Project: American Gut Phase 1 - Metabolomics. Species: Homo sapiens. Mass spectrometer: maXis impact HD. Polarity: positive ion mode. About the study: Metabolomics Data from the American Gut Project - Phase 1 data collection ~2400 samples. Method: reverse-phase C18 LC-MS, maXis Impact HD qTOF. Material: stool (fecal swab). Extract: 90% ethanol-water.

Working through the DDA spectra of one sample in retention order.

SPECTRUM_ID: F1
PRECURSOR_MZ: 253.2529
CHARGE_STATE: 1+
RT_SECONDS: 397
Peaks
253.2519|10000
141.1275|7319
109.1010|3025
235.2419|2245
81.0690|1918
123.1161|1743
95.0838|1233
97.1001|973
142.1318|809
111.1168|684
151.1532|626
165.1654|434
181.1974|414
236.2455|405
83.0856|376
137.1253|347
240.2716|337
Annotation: The ion is C17H33O+. Confidence 1.00.
Annotated peaks: 253.2519 C17H33O+ precursor; 235.2419 C17H31+ loss of H2O; 141.1275 C9H17O+; 123.1161 C9H15+; 111.1168 C8H15+; 109.1010 C8H13+; 97.1001 C7H13+; 83.0856 C6H11+; 81.0690 C6H9+

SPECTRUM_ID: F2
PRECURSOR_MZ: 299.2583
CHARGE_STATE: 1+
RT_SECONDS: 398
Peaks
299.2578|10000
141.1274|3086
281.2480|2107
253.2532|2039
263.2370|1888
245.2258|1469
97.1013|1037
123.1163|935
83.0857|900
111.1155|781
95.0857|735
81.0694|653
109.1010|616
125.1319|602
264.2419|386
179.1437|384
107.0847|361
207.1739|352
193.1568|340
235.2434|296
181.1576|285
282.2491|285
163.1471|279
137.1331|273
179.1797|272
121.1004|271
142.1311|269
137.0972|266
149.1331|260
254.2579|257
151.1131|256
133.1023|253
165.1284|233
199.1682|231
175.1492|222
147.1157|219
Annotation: The ion is C18H35O3+. Class: Fatty Acyls. Confidence 1.00.
Annotated peaks: 299.2578 C18H35O3+ precursor; 281.2480 C18H33O2+ loss of H2O; 263.2370 C18H31O+ loss of 2 H2O; 253.2532 C17H33O+ loss of CH2O2; 245.2258 C18H29+ loss of 3 H2O; 199.1682 C12H23O2+; 181.1576 C12H21O+; 179.1797 C13H23+; 163.1471 C12H19+; 149.1331 C11H17+; 147.1157 C11H15+; 141.1274 C9H17O+; 137.1331 C10H17+; 125.1319 C9H17+; 123.1163 C9H15+; 121.1004 C9H13+; 109.1010 C8H13+; 107.0847 C8H11+; 97.1013 C7H13+; 95.0857 C7H11+; 83.0857 C6H11+; 81.0694 C6H9+

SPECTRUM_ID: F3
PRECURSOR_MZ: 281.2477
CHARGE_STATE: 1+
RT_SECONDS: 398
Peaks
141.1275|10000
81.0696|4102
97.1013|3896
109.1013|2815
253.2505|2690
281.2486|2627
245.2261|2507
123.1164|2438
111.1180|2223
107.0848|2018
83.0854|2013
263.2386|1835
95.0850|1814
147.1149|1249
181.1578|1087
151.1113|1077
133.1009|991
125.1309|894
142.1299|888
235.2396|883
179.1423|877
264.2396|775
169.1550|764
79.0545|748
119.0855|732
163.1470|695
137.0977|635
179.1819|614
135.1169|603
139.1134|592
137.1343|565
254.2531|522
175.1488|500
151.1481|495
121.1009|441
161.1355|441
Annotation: The ion is C18H33O2+. Confidence 1.00.
Annotated peaks: 281.2486 C18H33O2+ precursor; 253.2505 C17H33O+ loss of CO; 245.2261 C18H29+ loss of 2 H2O; 181.1578 C12H21O+; 179.1423 C12H19O+; 163.1470 C12H19+; 151.1481 C11H19+; 151.1113 C10H15O+; 141.1275 C9H17O+; 135.1169 C10H15+; 123.1164 C9H15+; 121.1009 C9H13+; 119.0855 C9H11+; 109.1013 C8H13+; 107.0848 C8H11+; 97.1013 C7H13+; 95.0850 C7H11+; 83.0854 C6H11+; 81.0696 C6H9+; 79.0545 C6H7+

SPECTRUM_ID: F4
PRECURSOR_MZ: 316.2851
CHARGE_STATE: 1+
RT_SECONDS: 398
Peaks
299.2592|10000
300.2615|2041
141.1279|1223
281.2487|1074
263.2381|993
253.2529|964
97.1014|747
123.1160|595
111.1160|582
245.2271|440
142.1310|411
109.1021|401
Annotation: C18H38NO3+; most likely C18H34O3 as [M+NH4]+. No structure assigned. Class: Fatty Acyls. Confidence 0.97.
Annotated peaks: 299.2592 C18H35O3+ loss of NH3; 253.2529 C17H33O+ loss of CH5NO2; 245.2271 C18H29+ loss of H9NO3; 141.1279 C9H17O+; 123.1160 C9H15+; 111.1160 C8H15+; 97.1014 C7H13+
Possible structures for C18H34O3 [M+NH4]+ (probability): 10-Oxooctadecanoic acid, CCCCCCCCC(=O)CCCCCCCCC(=O)O (0.28); FA 18:1+1O, CCCCCCCCC1OC1CCCCCCCC(=O)O (0.05); none of these (0.67)

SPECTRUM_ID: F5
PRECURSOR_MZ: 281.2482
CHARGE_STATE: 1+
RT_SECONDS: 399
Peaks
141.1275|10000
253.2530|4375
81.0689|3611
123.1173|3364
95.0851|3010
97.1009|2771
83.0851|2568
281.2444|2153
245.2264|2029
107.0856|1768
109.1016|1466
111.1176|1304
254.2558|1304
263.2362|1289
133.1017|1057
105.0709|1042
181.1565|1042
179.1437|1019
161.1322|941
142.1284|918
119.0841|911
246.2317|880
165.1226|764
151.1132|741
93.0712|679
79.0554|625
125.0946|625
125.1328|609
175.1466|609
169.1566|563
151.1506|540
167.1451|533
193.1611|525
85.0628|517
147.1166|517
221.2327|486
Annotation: The ion is C18H33O2+. Confidence 1.00. Possibly an in-source product of F2.
Annotated peaks: 281.2444 C18H33O2+ precursor; 263.2362 C18H31O+ loss of H2O; 253.2530 C17H33O+ loss of CO; 245.2264 C18H29+ loss of 2 H2O; 179.1437 C12H19O+; 147.1166 C11H15+; 141.1275 C9H17O+; 125.1328 C9H17+; 123.1173 C9H15+; 111.1176 C8H15+; 109.1016 C8H13+; 107.0856 C8H11+; 97.1009 C7H13+; 95.0851 C7H11+; 83.0851 C6H11+; 81.0689 C6H9+

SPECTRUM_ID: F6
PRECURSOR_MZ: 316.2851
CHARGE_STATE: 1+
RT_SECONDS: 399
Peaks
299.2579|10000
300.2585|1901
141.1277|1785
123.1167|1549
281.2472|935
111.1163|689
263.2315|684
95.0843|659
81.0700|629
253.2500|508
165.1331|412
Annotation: C18H38NO3+; most likely C18H34O3 as [M+NH4]+. No structure assigned. Class: Fatty Acyls. Confidence 0.96.
Annotated peaks: 299.2579 C18H35O3+ loss of NH3; 281.2472 C18H33O2+ loss of H2O + NH3; 141.1277 C9H17O+; 123.1167 C9H15+; 111.1163 C8H15+; 81.0700 C6H9+
Possible structures for C18H34O3 [M+NH4]+ (probability): 10-Oxooctadecanoic acid, CCCCCCCCC(=O)CCCCCCCCC(=O)O (0.28); FA 18:1+1O, CCCCCCCCC1OC1CCCCCCCC(=O)O (0.05); none of these (0.67)

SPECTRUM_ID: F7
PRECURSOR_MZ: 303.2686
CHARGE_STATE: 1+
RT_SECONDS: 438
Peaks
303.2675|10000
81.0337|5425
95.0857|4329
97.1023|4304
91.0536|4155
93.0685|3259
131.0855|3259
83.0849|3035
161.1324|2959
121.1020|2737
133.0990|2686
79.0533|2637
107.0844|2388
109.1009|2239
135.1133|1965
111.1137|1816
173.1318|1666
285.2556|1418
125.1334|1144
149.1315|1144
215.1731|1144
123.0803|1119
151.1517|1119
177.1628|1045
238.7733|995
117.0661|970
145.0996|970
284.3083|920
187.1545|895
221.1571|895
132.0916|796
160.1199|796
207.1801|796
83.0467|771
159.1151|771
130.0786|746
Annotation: The ion is C21H35O+. Confidence 0.98.
Annotated peaks: 303.2675 C21H35O+ precursor; 285.2556 C21H33+ loss of H2O; 177.1628 C13H21+; 173.1318 C13H17+; 161.1324 C12H17+; 149.1315 C11H17+; 131.0855 C10H11+; 123.0803 C8H11O+; 109.1009 C8H13+; 107.0844 C8H11+; 95.0857 C7H11+; 91.0536 C7H7+; 83.0849 C6H11+; 81.0337 C5H5O+; 79.0533 C6H7+
Possible structures for C21H34O [M+H]+ (probability): pregnan-21-al, CC12CCC3C(CCC4CCCCC43C)C1CCC2CC=O (0.13); CC1CCC2C3CCC4CC(=O)CC(C)C4(C)C3CCC12C (0.05); CC1(C)CC2C3CCC4CCCCC4(C)C3CCC2(C)C1=O (0.05); CCC1C(=O)CC2C3CCC4CCCCC4(C)C3CCC12C (0.04); CCC1CCC2C3CCC4CC(=O)CCC4(C)C3CCC12C (0.04); none of these (0.69)

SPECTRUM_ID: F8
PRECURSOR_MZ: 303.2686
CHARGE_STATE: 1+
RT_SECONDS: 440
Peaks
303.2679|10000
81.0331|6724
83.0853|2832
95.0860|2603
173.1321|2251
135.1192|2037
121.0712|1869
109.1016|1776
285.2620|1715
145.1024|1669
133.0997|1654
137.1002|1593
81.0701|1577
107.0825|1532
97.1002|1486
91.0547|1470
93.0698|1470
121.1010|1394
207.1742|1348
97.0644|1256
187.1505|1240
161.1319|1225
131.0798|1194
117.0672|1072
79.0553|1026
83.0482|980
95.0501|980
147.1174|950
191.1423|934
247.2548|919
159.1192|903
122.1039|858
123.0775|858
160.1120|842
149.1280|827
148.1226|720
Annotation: The ion is C21H35O+. Confidence 0.95.
Annotated peaks: 303.2679 C21H35O+ precursor; 207.1742 C14H23O+ loss of C7H12; 191.1423 C13H19O+; 173.1321 C13H17+; 161.1319 C12H17+; 147.1174 C11H15+; 121.1010 C9H13+; 109.1016 C8H13+; 97.1002 C7H13+; 97.0644 C6H9O+; 95.0860 C7H11+; 93.0698 C7H9+; 91.0547 C7H7+; 83.0853 C6H11+; 83.0482 C5H7O+; 81.0701 C6H9+; 81.0331 C5H5O+
Possible structures for C21H34O [M+H]+ (probability): pregnan-21-al, CC12CCC3C(CCC4CCCCC43C)C1CCC2CC=O (0.10); CCC1CCC2C3CCC4CCCC(=O)C4(C)C3CCC12C (0.08); CC1(C)CC2C3CCC4CCCCC4(C)C3CCC2(C)C1=O (0.08); CCC1CCC2C3CCC4CC(=O)CCC4(C)C3CCC12C (0.03); none of these (0.71)

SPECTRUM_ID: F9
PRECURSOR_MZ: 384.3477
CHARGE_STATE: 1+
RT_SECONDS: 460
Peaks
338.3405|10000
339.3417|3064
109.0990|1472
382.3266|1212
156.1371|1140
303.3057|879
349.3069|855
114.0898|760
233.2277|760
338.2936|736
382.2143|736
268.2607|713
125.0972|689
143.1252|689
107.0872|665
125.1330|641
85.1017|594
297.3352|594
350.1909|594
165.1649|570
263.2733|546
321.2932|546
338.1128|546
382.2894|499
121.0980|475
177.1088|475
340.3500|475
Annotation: The ion is C23H46NO3+. Confidence 0.98.
Annotated peaks: 338.3405 C22H44NO+ loss of CH2O2; 303.3057 C22H39+ loss of CH7NO3; 263.2733 C19H35+; 156.1371 C9H18NO+; 125.1330 C9H17+; 85.1017 C6H13+
